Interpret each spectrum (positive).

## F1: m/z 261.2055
[81.0664, 6; 83.0856, 17 [C6H11+]; 88.0746, 3; 95.0864, 19 [C7H11+]; 107.0832, 4; 109.1000, 22 [C8H13+]; 111.0771, 3; 111.1156, 4 [C8H15+]; 133.1043, 4; 134.1058, 4; 147.1185, 7 [C11H15+]; 159.0913, 3; 165.1631, 30 [C12H21+ (loss of C2H8O4)]; 166.1643, 7; 176.9654, 4; 183.1739, 100 [C12H23O+ (loss of C2H6O3)]; 184.1750, 8; 189.1609, 9; 207.1725, 13 [C14H23O+ (loss of 3 H2O)]; 214.2173, 9; 225.1755, 5; 244.1190, 3]
Call: C14H29O4+; most likely C14H28O4 as [M+H]+. No structure assigned. Retention time: 205 s.
Chance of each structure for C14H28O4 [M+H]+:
17% 3,11-dihydroxy-6,8-dimethyldodecanoic acid, CC(O)CCC(C)CC(C)CCC(O)CC(=O)O
7% 3,14-dihydroxymyristic acid, O=C(O)CC(O)CCCCCCCCCCCO
6% CCCCCCCCCC(O)CC(O)CC(=O)O (in silico)
4% Ipurolic acid, CCCC(O)CCCCCCCC(O)CC(=O)O
3% 3,5-dihydroxy-6,8,8-trimethylundecanoic acid, CCCC(C)(C)CC(C)C(O)CC(O)CC(=O)O
63% not listed

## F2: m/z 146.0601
[91.0541, 12 [C7H7+ (loss of C2HNO)]; 117.0585, 9; 118.0651, 76 [C8H8N+ (loss of CO)]; 119.0694, 2; 130.0700, 2; 146.0599, 100 [C9H8NO+ precursor]]
Call: Composition C9H8NO+; not identified further. Retention time: 158 s.

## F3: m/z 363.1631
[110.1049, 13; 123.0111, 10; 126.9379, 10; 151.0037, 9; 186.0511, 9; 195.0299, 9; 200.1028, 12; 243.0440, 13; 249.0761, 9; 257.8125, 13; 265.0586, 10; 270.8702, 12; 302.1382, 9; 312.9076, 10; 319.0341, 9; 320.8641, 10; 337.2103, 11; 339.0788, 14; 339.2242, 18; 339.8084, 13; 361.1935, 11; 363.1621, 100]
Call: No confident match or formula. Retention time: 121 s.

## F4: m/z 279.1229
[79.0571, 15; 83.0847, 7 [C6H11+]; 85.0635, 11 [C5H9O+]; 105.0721, 14; 106.0753, 8; 113.0617, 22 [C6H9O2+]; 132.0587, 13; 133.0651, 8 [C9H9O+]; 149.0590, 100 [C9H9O2+]; 150.0639, 8; 157.0513, 9 [C7H9O4+]; 171.1461, 7; 211.0545, 7; 232.1706, 7; 233.0827, 8 [C13H13O4+ (loss of C2H6O)]; 233.1155, 8 [C14H17O3+ (loss of CH2O2)]; 243.1053, 10; 246.1098, 7; 261.1174, 29; 262.1209, 18; 277.2204, 7; 279.1219, 95 [C15H19O5+ precursor]]
Call: Composition C15H19O5+; not identified further. Retention time: 171 s.

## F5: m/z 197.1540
[81.0705, 53 [C6H9+]; 83.0878, 35; 85.0286, 13 [C4H5O2+]; 93.0672, 9; 95.0849, 100 [C7H11+]; 97.0632, 23 [C6H9O+]; 97.1013, 29 [C7H13+]; 99.0456, 10 [C5H7O2+ (loss of C7H14)]; 109.0655, 13 [C7H9O+ (loss of C5H12O)]; 109.1002, 15 [C8H13+ (loss of C4H8O2)]; 113.0579, 13; 119.0858, 43 [C9H11+ (loss of C3H10O2)]; 121.1026, 17 [C9H13+ (loss of C3H8O2)]; 123.0834, 9; 127.0736, 13 [C7H11O2+ (loss of C5H10)]; 133.1010, 32 [C10H13+ (loss of C2H8O2)]; 135.1180, 18 [C10H15+ (loss of C2H6O2)]; 137.0962, 17 [C9H13O+ (loss of C3H8O)]; 137.1309, 69 [C10H17+ (loss of C2H4O2)]; 161.1318, 78 [C12H17+ (loss of 2 H2O)]; 179.1441, 55 [C12H19O+ (loss of H2O)]; 197.1574, 31]
Call: Composition C12H21O2+; not identified further. Retention time: 230 s.

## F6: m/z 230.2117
[90.0573, 3; 168.0001, 1; 184.1656, 1; 184.2041, 7 [C12H26N+ (loss of CH2O2)]; 202.2157, 27 [C12H28NO+ (loss of CO)]; 203.2139, 2; 212.1644, 2; 212.1989, 8 [C13H26NO+ (loss of H2O)]; 213.1612, 1; 213.2108, 2; 230.2110, 100 [C13H28NO2+ precursor]]
Call: C13H28NO2+; most likely C13H27NO2 as [M+H]+. No structure assigned. Retention time: 227 s.

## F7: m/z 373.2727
[93.0719, 32; 95.0887, 17; 107.0867, 32 [C8H11+]; 109.1007, 22 [C8H13+]; 147.0630, 20; 147.1174, 56 [C11H15+]; 159.1192, 14; 161.1305, 53; 171.1195, 16; 173.1343, 24 [C13H17+]; 185.1353, 21; 201.1630, 28 [C15H21+]; 211.1527, 16; 215.1775, 40 [C16H23+]; 225.1619, 22 [C17H21+]; 227.1425, 15 [C16H19O+]; 309.2566, 24 [C23H33+ (loss of CH2O2 + H2O)]; 319.2402, 22 [C24H31+ (loss of 3 H2O)]; 327.2695, 44 [C23H35O+ (loss of CH2O2)]; 337.2521, 25 [C24H33O+ (loss of 2 H2O)]; 355.2637, 100 [C24H35O2+ (loss of H2O)]; 373.2702, 41 [C24H37O3+ precursor]]
Call: Composition C24H37O3+; not identified further. Likely class: Steroids and steroid derivatives. Retention time: 218 s.

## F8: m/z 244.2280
[81.0742, 8; 87.0420, 11; 91.0552, 9 [C7H7+]; 92.0623, 8; 97.0996, 12 [C7H13+]; 124.1075, 9; 159.1211, 8; 184.1715, 10 [C11H22NO+ (loss of C3H8O)]; 184.2081, 26 [C12H26N+ (loss of C2H4O2)]; 189.1637, 10; 202.2171, 100 [C12H28NO+ (loss of C2H2O)]; 203.2211, 16; 226.2192, 8 [C14H28NO+ (loss of H2O)]; 244.2280, 79 [C14H30NO2+ precursor]]
Call: C14H30NO2+; most likely C14H29NO2 as [M+H]+. No structure assigned. Likely class: Carboxylic acids and derivatives. Retention time: 234 s.
Chance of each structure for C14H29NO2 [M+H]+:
21% CCCCCCCCCCN(CCO)C(C)=O (in silico)
79% not listed

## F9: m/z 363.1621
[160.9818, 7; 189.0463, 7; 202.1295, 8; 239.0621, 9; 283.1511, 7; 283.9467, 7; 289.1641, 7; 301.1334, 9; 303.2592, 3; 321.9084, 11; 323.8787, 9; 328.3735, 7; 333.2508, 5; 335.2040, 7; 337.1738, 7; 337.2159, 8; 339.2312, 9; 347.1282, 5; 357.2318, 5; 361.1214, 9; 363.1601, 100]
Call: Unassigned. Retention time: 124 s.

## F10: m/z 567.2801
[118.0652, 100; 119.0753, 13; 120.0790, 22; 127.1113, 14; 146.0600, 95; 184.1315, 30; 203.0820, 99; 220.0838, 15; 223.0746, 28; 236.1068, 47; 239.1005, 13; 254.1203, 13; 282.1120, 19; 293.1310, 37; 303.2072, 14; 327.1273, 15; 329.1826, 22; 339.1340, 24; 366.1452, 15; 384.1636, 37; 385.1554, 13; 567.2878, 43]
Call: Unassigned. Retention time: 204 s.

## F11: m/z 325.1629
[81.0708, 22 [C6H9+]; 82.0753, 2; 85.0641, 2 [C5H9O+]; 93.0766, 2; 121.0653, 2 [C8H9O+]; 123.1170, 39 [C9H15+]; 139.1072, 2; 149.1329, 3 [C11H17+]; 163.1474, 5; 171.0232, 2; 197.0306, 2; 205.1188, 4 [C11H18NaO2+]; 211.0406, 3; 223.2141, 2; 227.1875, 2; 243.1581, 6; 263.1636, 7 [C14H24NaO3+ (loss of CH2O3)]; 265.1405, 21 [C13H22NaO4+ (loss of C2H4O2)]; 285.2850, 2; 323.1147, 2; 323.1829, 22; 325.1636, 100 [C15H26NaO6+ precursor]]
Call: C15H26NaO6+; most likely C15H26O6 as [M+Na]+. No structure assigned. Retention time: 213 s.
Chance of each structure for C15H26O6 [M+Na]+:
8% 2,2-bis(acetyloxymethyl)heptyl acetate, CCCCCC(COC(C)=O)(COC(C)=O)COC(C)=O
8% (3,6-diacetyloxy-2,4-dimethylheptyl) acetate, CC(=O)OCC(C)C(OC(C)=O)C(C)CC(C)OC(C)=O
84% not listed

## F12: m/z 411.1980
[79.0544, 4 [C6H7+]; 81.0704, 2 [C6H9+]; 93.0697, 4 [C7H9+]; 95.0501, 1 [C6H7O+]; 107.0848, 6; 121.1003, 3; 149.1317, 17; 150.1356, 3; 167.1443, 2 [C11H19O+]; 173.1308, 1; 231.1334, 1 [C13H20NaO2+]; 269.1721, 1; 291.1589, 7; 349.1991, 3 [C18H30NaO5+ (loss of CH2O3)]; 350.2046, 1; 351.1780, 25 [C17H28NaO6+ (loss of C2H4O2)]; 352.1786, 4; 355.2577, 2; 374.2836, 2; 405.1504, 1; 409.2206, 16; 411.1989, 100 [C19H32NaO8+ precursor]]
Call: C19H32NaO8+; most likely C19H32O8 as [M+Na]+. No structure assigned. Likely class: Carboxylic acids and derivatives. Retention time: 222 s.

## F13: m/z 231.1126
[76.9706, 14; 83.0533, 12; 86.0995, 9; 97.9910, 7; 118.0680, 12; 130.0657, 33 [C9H8N+]; 140.0595, 10; 140.9854, 7; 143.0665, 9; 146.0578, 11; 158.0959, 100 [C11H12N+ (loss of C2H3NO2)]; 159.1054, 11; 161.9615, 7; 167.0706, 14; 168.0772, 11; 188.0675, 18; 207.9639, 9; 208.1260, 11; 208.9758, 11; 214.0875, 9 [C13H12NO2+ (loss of NH3)]; 215.0877, 8; 231.1124, 88 [C13H15N2O2+ precursor]]
Call: Composition C13H15N2O2+; not identified further. Retention time: 96 s.
Chance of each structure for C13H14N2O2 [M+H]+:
25% Tetrahydroharman-3-carboxylic acid, CC1NC(C(=O)O)Cc2c1[nH]c1ccccc21
5% CC1Cc2c([nH]c3ccccc23)C(C(=O)O)N1
70% not listed

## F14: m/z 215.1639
[81.0710, 23 [C6H9+]; 83.0867, 31 [C6H11+]; 85.0645, 14 [C5H9O+]; 95.0856, 46 [C7H11+]; 97.0652, 10 [C6H9O+]; 97.1003, 26 [C7H13+]; 99.0441, 11 [C5H7O2+]; 109.0999, 20 [C8H13+]; 111.0795, 11 [C7H11O+]; 111.9576, 6; 115.0775, 12; 119.0835, 20; 123.0788, 6; 135.1184, 17 [C10H15+ (loss of C2H8O3)]; 137.0931, 14; 137.1337, 66 [C10H17+ (loss of C2H6O3)]; 137.1660, 7; 141.0949, 12; 161.1316, 94 [C12H17+ (loss of 3 H2O)]; 179.1433, 64 [C12H19O+ (loss of 2 H2O)]; 197.1519, 100 [C12H21O2+ (loss of H2O)]; 198.1554, 17]
Call: Level 3: related to the [M+H]+ ion of 3-hydroxylauric acid, CCCCCCCCCC(O)CC(=O)O, with -H2 (-2.0157 Da). Likely C12H22O3, observed as [M+H]+. Most simply two fewer hydrogens (one more ring or double bond), position undetermined. Treat the relationship as a lead only. Retention time: 229 s.

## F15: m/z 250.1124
[109.0516, 5 [C4H5N4+]; 118.0860, 2; 120.0536, 2; 129.0695, 2; 131.0510, 5; 134.0468, 15 [C5H4N5+]; 135.0562, 3; 135.1086, 3; 140.0257, 2; 146.0487, 3; 149.1332, 2; 156.0768, 2; 165.0240, 9 [C6H5N4S+ (loss of C5H11N)]; 182.0495, 77 [C6H8N5S+ (loss of C5H8)]; 183.0536, 5; 193.0361, 2; 194.0468, 8; 195.9700, 2; 208.0270, 3; 215.0733, 2; 217.0329, 5; 250.1118, 100 [C11H16N5S+ precursor]]
Call: C11H16N5S+; most likely C11H15N5S as [M+H]+. No structure assigned. Retention time: 189 s.
Chance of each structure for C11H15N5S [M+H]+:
34% N-(3-methylbut-2-enyl)-2-methylsulfanyl-7H-purin-6-amine, CSc1nc(NCC=C(C)C)c2[nH]cnc2n1
66% not listed

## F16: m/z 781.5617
[145.1015, 15 [C11H13+]; 147.1168, 7 [C11H15+]; 149.1318, 6 [C11H17+]; 159.1169, 4 [C12H15+]; 171.1181, 5 [C13H15+]; 199.1497, 6 [C15H19+]; 201.1639, 6 [C15H21+]; 213.1644, 6 [C16H21+]; 215.1791, 7 [C16H23+]; 227.1786, 4; 309.2575, 58 [C23H33+]; 310.2617, 14; 319.2395, 4; 327.2686, 5 [C23H35O+]; 337.2539, 12 [C24H33O+]; 338.2560, 4; 355.2629, 48 [C24H35O2+]; 356.2694, 12; 373.2726, 74 [C24H37O3+]; 374.2773, 19; 391.2838, 100 [C24H39O4+]; 392.2881, 27]
Call: Composition C48H77O8+; not identified further. Retention time: 221 s.

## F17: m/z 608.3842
[87.0450, 9 [C4H7O2+]; 89.0598, 65 [C4H9O2+]; 90.0638, 4; 103.0393, 7 [C4H7O3+]; 131.0686, 6 [C6H11O3+]; 133.0858, 98 [C6H13O3+]; 134.0882, 6; 175.0964, 9 [C8H15O4+]; 177.1119, 64 [C8H17O4+]; 178.1145, 5; 221.1370, 21 [C10H21O5+]; 265.1659, 10 [C12H25O6+]; 283.1748, 4 [C12H27O7+]; 309.1906, 7 [C14H29O7+]; 327.2022, 6 [C14H31O8+]; 353.2153, 4; 397.2453, 4; 547.3300, 6 [C24H51O13+ (loss of C2H7NO)]; 591.3575, 100 [C26H55O14+ (loss of NH3)]; 592.3609, 26; 593.3648, 5; 608.3859, 61 [C26H58NO14+ precursor]]
Call: Composition C26H58NO14+; not identified further. Likely class: Organooxygen compounds. Retention time: 153 s.

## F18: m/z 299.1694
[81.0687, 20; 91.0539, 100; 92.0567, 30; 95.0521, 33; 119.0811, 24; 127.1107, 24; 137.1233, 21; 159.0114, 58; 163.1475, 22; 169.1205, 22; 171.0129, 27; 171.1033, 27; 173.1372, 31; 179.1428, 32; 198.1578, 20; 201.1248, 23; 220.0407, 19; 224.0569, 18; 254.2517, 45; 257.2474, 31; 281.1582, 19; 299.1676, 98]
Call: No confident match or formula. Retention time: 208 s.

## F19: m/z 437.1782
[81.0708, 5 [C6H9+]; 89.0580, 5 [C4H9O2+]; 91.0548, 6 [C7H7+]; 95.0862, 9 [C7H11+]; 105.0715, 8 [C8H9+]; 115.0534, 5; 117.0709, 7 [C9H9+]; 119.0862, 10 [C9H11+]; 121.0668, 6 [C8H9O+]; 135.1148, 5; 142.0756, 12; 143.0805, 6; 157.0969, 7; 175.1113, 19; 179.1003, 6; 235.1336, 43 [C14H19O3+]; 295.1479, 6; 317.1318, 15; 318.1373, 6; 377.1571, 63 [C18H26NaO7+ (loss of C2H4O2)]; 378.1532, 8; 437.1791, 100 [C20H30NaO9+ precursor]]
Call: C20H30NaO9+; most likely C20H30O9 as [M+Na]+. No structure assigned. Likely class: Carboxylic acids and derivatives. Retention time: 182 s.
Chance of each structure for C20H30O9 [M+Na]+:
11% C=C(CCOC(C)=O)CC1CC(OC(C)=O)C(OC(C)=O)C(CCOC(C)=O)O1
9% CC(=O)OC(C)CC(CC(CC1CC2CC(CC(=O)O2)O1)OC(C)=O)OC(C)=O (in silico)
5% CC(=O)OC(C)CC(CC(CC1CC(OC(C)=O)C=CO1)OC(C)=O)OC(C)=O (in silico)
4% C=CC(CC(COC(C)=O)OC(C)=O)OC(C=C)CC(COC(C)=O)OC(C)=O
71% not listed

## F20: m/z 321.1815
[83.0876, 22; 106.0665, 12 [C7H8N+]; 108.0799, 50 [C7H10N+]; 126.0927, 49 [C7H12NO+]; 132.0817, 16 [C9H10N+]; 136.0761, 60 [C8H10NO+]; 137.0791, 14; 148.0761, 70 [C9H10NO+]; 150.0928, 74 [C9H12NO+]; 166.0878, 47 [C9H12NO2+]; 168.1008, 100 [C9H14NO2+]; 176.0731, 13; 177.0773, 13; 178.0866, 56 [C10H12NO2+]; 194.0820, 25 [C10H12NO3+]; 196.0979, 62 [C10H14NO3+]; 215.1307, 17; 275.1773, 38 [C16H23N2O2+ (loss of CH2O2)]; 293.1901, 30; 301.1599, 18; 303.1740, 66 [C17H23N2O3+ (loss of H2O)]; 304.1702, 15]
Call: C17H25N2O4+; most likely C17H24N2O4 as [M+H]+. No structure assigned. Retention time: 165 s.

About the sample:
Species: Homo sapiens
Instrument: maXis
Extract: 90% ethanol
Material: feces (swab extract)
Method: RP C18 LC-MS/MS positive, maXis qTOF
Study: AMG 500 antibiotics 09222016
Accession: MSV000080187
